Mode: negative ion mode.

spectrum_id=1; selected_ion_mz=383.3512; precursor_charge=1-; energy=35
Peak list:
383.3509 : 100.00 <C24H47O3- precursor>;
337.3458 : 49.90 <C23H45O- (CH2O2 lost)>;
335.3304 : 2.92 <C23H43O- (CH4O2 lost)>;
337.3694 : 2.06
-> The ion is C24H47O3-. Class: Fatty Acyls. Estimated probability 1.00. Observed at 4.0 min.

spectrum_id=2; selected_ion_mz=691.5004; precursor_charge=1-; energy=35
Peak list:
631.4794 : 100.00 <C34H68N2O6P- (C2H4O2 lost)>;
645.5287 : 57.67;
627.5204 : 27.78;
168.0421 : 11.00 <C4H11NO4P->;
686.7634 : 9.20;
650.9030 : 9.11;
434.3754 : 8.58 <C24H53NO3P->;
459.2304 : 8.27;
530.1949 : 8.15;
109.0397 : 7.42 <C5H5N2O->;
182.8327 : 6.98;
614.0391 : 6.57;
107.1323 : 6.02
-> [M+HCOO]- of SM 30:1;O2, C35H71N2O6P. Estimated probability 0.94. Observed at 4.2 min.

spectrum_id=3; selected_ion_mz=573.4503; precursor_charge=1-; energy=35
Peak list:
279.2312 : 100.00 <C18H31O2->;
311.2216 : 49.63 <C18H31O4->;
573.4515 : 41.09 <C36H61O5- precursor>;
293.2109 : 29.15 <C18H29O3->;
74.0577 : 16.28;
272.9085 : 15.70;
373.7384 : 15.10;
163.1123 : 13.64 <C11H15O->;
146.8488 : 13.18;
134.0142 : 12.65
-> The ion is C36H61O5-. Estimated probability 1.00. Observed at 4.0 min.

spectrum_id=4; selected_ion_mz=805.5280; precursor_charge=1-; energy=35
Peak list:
223.0271 : 100.00;
165.0399 : 93.99;
239.0582 : 44.87;
225.0240 : 28.37;
149.0087 : 26.37;
224.0273 : 23.75 <C6H7N3NaO5->;
91.0215 : 15.06;
241.0553 : 14.90;
167.0367 : 12.82;
240.0589 : 12.68;
112.9849 : 11.82 <C2H2NaO4->;
166.0397 : 9.85;
627.5175 : 4.81;
150.0081 : 3.41;
759.6134 : 3.30;
151.0055 : 3.23;
93.0008 : 3.06
-> The ion is C41H74N4NaO10-. This ion alone may not settle the call. Estimated probability 0.91. Observed at 4.2 min.

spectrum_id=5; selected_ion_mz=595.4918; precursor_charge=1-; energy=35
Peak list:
295.2264 : 100.00 <C18H31O3->;
577.4822 : 26.86 <C36H65O5- (H2O lost)>;
299.2577 : 20.67 <C18H35O3->;
281.2473 : 16.28 <C18H33O2->;
311.2214 : 13.01 <C18H31O4->;
595.4916 : 11.40 <C36H67O6- precursor>;
313.2372 : 7.82 <C18H33O4->;
283.2625 : 7.79 <C18H35O2->
-> The ion is C36H67O6-. Estimated probability 0.97. Observed at 4.0 min.

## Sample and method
Mass spectrometer: Obitrap ID-X Tribrid
Run type: pooled QC
Method: HILIC, negative ESI, metabolomics
This injection: material: Bone
Dataset: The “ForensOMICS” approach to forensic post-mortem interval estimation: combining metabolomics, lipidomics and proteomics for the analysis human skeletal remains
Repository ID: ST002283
